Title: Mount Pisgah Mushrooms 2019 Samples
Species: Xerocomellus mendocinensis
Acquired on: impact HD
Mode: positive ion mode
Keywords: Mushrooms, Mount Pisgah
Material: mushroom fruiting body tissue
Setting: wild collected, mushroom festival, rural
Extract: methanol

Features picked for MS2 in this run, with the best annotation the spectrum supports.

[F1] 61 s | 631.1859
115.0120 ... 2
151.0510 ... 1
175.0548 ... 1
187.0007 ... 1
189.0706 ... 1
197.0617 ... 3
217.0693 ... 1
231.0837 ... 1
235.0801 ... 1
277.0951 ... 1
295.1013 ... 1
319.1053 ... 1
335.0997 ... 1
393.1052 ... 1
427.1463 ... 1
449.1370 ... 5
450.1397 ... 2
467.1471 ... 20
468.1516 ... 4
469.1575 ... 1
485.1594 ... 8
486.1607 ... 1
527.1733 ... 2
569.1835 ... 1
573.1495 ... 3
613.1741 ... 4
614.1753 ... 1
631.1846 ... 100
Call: C27H26F3N8O7+ fits the precursor and fragments; [M+H]+ of C27H25F3N8O7. Structure not assigned.
Peak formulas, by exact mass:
  631.1846: C27H26F3N8O7+ (precursor)
  613.1741: C27H24F3N8O6+
  573.1495: C26H22F3N5O7+•

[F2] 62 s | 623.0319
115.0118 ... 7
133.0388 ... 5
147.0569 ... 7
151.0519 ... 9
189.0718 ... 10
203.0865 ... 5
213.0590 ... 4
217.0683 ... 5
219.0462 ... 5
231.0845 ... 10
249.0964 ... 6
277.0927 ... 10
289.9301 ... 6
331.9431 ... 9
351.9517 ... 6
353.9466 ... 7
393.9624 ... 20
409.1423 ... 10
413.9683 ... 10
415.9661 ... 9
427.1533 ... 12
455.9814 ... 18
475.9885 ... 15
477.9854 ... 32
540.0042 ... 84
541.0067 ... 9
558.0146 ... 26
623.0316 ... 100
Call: Unassigned.

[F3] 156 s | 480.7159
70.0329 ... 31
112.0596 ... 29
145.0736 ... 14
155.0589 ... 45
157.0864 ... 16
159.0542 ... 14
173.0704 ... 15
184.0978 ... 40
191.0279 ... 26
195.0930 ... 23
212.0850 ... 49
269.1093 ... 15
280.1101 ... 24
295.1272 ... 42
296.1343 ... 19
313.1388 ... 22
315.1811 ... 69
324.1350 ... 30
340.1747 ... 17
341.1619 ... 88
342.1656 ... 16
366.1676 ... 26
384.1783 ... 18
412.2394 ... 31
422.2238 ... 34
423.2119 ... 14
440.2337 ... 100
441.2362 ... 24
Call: Unassigned.

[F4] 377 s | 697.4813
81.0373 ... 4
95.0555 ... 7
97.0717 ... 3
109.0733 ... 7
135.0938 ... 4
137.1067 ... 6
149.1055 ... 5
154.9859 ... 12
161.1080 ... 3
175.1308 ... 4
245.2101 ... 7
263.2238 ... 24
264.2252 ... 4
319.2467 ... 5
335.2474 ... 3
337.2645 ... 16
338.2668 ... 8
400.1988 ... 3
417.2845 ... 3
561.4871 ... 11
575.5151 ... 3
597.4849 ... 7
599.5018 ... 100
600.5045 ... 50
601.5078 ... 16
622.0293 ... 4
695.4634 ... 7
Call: Likely formula C39H69O8P ([M+H]+, ion C39H70O8P+). Class: Glycerophospholipids.
Peak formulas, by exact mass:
  599.5018: C39H67O4+
  597.4849: C39H65O4+
  561.4871: C36H65O4+
  319.2467: C17H35O5+
  245.2101: C14H29O3+

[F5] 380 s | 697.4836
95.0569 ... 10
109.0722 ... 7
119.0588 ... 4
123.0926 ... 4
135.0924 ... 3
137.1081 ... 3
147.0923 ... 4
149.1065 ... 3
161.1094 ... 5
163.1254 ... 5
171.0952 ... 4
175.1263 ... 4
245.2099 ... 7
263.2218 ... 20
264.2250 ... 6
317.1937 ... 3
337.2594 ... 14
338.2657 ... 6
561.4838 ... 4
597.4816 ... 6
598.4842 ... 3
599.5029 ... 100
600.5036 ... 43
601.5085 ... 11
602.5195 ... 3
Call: Likely formula C39H69O8P ([M+H]+, ion C39H70O8P+).
Peak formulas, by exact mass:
  599.5029: C39H67O4+
  263.2218: C14H31O4+
  245.2099: C14H29O3+

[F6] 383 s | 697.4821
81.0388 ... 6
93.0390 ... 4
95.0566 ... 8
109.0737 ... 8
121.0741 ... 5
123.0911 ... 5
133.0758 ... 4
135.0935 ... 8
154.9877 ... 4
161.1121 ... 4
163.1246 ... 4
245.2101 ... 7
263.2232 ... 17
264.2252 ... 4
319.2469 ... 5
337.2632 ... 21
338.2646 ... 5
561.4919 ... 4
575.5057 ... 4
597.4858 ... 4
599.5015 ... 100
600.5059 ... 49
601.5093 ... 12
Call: Likely formula C39H69O8P ([M+H]+, ion C39H70O8P+). Class: Glycerophospholipids.
Peak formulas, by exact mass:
  599.5015: C39H67O4+
  319.2469: C17H35O5+
  245.2101: C14H29O3+

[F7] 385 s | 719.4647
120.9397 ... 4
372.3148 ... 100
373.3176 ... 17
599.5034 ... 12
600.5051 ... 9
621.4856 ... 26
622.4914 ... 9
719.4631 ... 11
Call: [M+Na]+ of PA 36:4, C39H69O8P.
Peak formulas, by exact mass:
  719.4631: C39H69NaO8P+ (precursor)
  621.4856: C39H66NaO4+
  599.5034: C37H68NaO4+

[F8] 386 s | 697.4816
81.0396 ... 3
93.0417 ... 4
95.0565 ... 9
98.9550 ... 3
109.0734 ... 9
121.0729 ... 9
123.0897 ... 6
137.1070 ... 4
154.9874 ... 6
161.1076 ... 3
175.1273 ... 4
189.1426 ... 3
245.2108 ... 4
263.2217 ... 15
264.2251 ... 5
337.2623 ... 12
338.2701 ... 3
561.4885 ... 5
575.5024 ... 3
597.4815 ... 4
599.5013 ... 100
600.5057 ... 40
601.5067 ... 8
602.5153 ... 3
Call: Likely formula C39H69O8P ([M+H]+, ion C39H70O8P+).
Peak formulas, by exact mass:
  599.5013: C39H67O4+
  561.4885: C36H65O4+
  263.2217: C14H31O4+

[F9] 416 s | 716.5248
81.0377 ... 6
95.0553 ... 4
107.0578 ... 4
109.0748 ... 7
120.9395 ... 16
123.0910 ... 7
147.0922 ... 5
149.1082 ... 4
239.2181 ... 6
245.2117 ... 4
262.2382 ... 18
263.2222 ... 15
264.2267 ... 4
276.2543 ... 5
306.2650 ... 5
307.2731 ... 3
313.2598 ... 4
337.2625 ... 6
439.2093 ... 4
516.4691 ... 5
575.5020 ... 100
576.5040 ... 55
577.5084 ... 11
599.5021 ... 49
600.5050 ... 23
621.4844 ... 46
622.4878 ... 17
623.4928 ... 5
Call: Lipid: PE 34:2 (C39H74NO8P, [M+H]+).
Peak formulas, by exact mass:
  621.4844: C34H70O7P+
  575.5020: C37H67O4+
  306.2650: C16H36NO4+
  276.2543: C15H34NO3+
  263.2222: C14H31O4+
  262.2382: C14H32NO3+

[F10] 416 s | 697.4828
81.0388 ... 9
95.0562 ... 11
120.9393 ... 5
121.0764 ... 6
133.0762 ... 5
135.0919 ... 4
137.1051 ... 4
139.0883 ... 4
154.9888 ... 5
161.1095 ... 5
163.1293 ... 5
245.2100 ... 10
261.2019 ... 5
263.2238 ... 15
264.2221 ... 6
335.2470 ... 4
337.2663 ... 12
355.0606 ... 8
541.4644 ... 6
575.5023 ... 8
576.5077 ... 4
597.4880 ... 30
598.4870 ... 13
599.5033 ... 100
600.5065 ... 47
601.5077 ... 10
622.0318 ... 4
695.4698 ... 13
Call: Likely formula C39H69O8P ([M+H]+, ion C39H70O8P+). Class: Glycerophospholipids.
Peak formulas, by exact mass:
  599.5033: C39H67O4+
  597.4880: C39H65O4+
  575.5023: C37H67O4+
  541.4644: C36H61O3+
  245.2100: C14H29O3+
  154.9888: C6H4O3P+

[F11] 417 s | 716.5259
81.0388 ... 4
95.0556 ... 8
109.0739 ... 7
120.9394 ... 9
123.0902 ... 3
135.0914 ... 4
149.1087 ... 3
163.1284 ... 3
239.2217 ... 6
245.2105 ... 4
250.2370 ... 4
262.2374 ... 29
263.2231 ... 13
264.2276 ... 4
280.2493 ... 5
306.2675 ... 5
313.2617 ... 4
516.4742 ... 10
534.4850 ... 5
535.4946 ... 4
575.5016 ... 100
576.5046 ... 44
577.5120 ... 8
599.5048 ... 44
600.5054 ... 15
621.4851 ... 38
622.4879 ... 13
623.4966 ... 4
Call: phosphatidylethanolamine; PE 34:2; C39H74NO8P; [M+H]+.
Peak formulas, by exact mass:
  621.4851: C34H70O7P+
  575.5016: C37H67O4+
  263.2231: C14H31O4+
  262.2374: C14H32NO3+
  245.2105: C14H29O3+

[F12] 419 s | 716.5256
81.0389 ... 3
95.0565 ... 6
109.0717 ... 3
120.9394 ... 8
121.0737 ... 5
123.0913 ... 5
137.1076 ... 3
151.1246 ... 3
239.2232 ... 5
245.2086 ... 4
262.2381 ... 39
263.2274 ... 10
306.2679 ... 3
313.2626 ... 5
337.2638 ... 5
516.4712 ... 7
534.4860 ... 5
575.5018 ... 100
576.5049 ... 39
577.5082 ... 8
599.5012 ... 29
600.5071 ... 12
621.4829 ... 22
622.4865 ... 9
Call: PE 34:2, C39H74NO8P, [M+H]+; phosphatidylethanolamine by its class-specific fragments.
Peak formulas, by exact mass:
  621.4829: C34H70O7P+
  575.5018: C37H67O4+
  534.4860: C34H64NO3+
  262.2381: C14H32NO3+

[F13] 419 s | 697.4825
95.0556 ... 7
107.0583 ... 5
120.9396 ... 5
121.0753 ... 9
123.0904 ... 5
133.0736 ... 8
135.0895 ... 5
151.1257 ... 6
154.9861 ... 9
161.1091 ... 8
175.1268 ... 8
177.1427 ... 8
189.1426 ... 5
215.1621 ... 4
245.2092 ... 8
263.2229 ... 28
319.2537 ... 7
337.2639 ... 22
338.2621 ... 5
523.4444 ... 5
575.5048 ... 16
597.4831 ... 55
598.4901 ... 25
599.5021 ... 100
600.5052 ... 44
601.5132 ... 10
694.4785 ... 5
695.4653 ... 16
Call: Likely formula C39H69O8P ([M+H]+, ion C39H70O8P+). Class: Glycerophospholipids.
Peak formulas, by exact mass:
  599.5021: C39H67O4+
  575.5048: C37H67O4+
  263.2229: C14H31O4+

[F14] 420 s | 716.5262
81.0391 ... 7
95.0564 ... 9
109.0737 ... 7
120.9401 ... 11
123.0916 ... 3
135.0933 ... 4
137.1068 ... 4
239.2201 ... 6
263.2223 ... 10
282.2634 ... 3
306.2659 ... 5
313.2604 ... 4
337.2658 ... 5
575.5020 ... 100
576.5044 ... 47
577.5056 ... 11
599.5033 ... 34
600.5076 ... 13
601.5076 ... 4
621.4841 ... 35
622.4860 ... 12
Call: [M+H]+ of PE 34:2, C39H74NO8P (rule-based lipid annotation). Sum composition; the individual chains are not resolved.
Peak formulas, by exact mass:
  621.4841: C34H70O7P+
  575.5020: C37H67O4+
  263.2223: C14H31O4+

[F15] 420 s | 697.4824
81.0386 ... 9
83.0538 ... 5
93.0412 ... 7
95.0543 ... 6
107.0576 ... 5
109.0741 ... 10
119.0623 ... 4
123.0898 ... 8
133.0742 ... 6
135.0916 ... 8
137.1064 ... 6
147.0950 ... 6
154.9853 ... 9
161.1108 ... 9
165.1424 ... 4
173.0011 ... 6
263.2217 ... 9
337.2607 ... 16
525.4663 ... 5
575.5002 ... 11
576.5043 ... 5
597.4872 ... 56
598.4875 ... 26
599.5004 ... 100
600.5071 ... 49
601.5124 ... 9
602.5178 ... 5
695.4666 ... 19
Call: Likely formula C39H69O8P ([M+H]+, ion C39H70O8P+). Class: Glycerophospholipids.
Peak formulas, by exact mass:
  599.5004: C39H67O4+
  597.4872: C39H65O4+
  575.5002: C37H67O4+
  525.4663: C36H61O2+
  263.2217: C14H31O4+

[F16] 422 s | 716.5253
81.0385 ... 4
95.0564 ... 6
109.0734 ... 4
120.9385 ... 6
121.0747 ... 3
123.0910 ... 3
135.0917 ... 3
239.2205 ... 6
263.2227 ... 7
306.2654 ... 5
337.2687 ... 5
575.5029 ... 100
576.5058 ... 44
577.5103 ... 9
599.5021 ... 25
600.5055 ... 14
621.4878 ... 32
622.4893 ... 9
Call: PE 34:2, C39H74NO8P, [M+H]+; phosphatidylethanolamine by its class-specific fragments.
Peak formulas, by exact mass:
  575.5029: C37H67O4+
  306.2654: C16H36NO4+
  263.2227: C14H31O4+

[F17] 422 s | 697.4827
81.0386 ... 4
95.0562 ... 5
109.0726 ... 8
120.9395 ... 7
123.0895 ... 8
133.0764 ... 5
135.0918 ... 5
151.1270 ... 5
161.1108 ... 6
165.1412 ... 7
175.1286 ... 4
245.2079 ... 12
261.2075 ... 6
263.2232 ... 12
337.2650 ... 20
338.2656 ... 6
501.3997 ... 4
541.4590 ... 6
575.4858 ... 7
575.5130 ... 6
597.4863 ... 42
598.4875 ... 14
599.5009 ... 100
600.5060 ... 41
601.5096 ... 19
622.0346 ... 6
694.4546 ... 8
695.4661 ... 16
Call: Likely formula C39H69O8P ([M+H]+, ion C39H70O8P+). Class: Glycerophospholipids.
Peak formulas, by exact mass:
  599.5009: C39H67O4+
  597.4863: C39H65O4+
  541.4590: C36H61O3+
  261.2075: C14H29O4+

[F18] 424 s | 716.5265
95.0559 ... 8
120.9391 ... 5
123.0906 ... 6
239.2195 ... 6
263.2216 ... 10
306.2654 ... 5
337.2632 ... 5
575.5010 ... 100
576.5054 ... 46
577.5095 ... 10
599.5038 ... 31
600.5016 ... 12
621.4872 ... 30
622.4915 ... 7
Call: Lipid: PE 34:2 (C39H74NO8P, [M+H]+).
Peak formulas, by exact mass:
  621.4872: C34H70O7P+
  600.5016: C38H66NO4+
  575.5010: C37H67O4+
  306.2654: C16H36NO4+
  263.2216: C14H31O4+
